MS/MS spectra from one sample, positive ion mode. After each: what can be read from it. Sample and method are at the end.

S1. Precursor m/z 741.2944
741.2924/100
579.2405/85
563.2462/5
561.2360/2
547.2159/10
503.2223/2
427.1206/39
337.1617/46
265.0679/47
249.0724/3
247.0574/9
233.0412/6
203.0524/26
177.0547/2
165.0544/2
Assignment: Ion C33H50NaO17+, likely [M+Na]+ of C33H50O17; structure open. Retention 5.2 min.
Structure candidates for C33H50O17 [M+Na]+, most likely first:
CC=C1C(OC2OC(CO)C(O)C(O)C2O)OC=C(C(=O)OC)C1CC(=O)OCC=C(C)CCC=C(C)COC1OC(CO)C(O)C(O)C1O (in silico) 11%
not listed 89%
Annotated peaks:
203.0524 = C6H12NaO6+
233.0412 = C10H10NaO5+
247.0574 = C11H12NaO5+
265.0679 = C11H14NaO6+
337.1617 = C16H26NaO6+
427.1206 = C17H24NaO11+
547.2159 = C26H36NaO11+
579.2405 = C27H40NaO12+
741.2924 = C33H50NaO17+ precursor

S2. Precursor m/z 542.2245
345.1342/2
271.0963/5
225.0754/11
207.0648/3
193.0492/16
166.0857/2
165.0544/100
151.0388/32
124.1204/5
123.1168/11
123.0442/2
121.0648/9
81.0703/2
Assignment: The ion is C25H36NO12+. Likely class: Prenol lipids. Retention 5.2 min.
Annotated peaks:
121.0648 = C8H9O+
123.1168 = C9H15+
151.0388 = C8H7O3+
165.0544 = C9H9O3+
193.0492 = C10H9O4+
225.0754 = C11H13O5+
271.0963 = C16H15O4+

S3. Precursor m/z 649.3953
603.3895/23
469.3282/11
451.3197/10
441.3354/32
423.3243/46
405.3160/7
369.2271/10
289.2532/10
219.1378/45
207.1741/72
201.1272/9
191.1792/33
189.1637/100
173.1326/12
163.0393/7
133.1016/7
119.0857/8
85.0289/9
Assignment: Ion C36H57O10+, likely [M+H]+ of C36H56O10; structure open. Retention 5.2 min.
Annotated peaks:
85.0289 = C4H5O2+
119.0857 = C9H11+
133.1016 = C10H13+
163.0393 = C9H7O3+
173.1326 = C13H17+
189.1637 = C14H21+
191.1792 = C14H23+
201.1272 = C14H17O+
207.1741 = C14H23O+
219.1378 = C14H19O2+
289.2532 = C20H33O+
369.2271 = C20H33O6+
405.3160 = C29H41O+
423.3243 = C29H43O2+
441.3354 = C29H45O3+
451.3197 = C30H43O3+
603.3895 = C35H55O8+ (CH2O2 lost)

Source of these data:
Species: Fraxinus pennsylvanica
MS platform: Orbitrap Fusion
Sample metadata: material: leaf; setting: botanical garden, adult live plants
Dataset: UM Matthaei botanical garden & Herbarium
Tags: Plant peptides
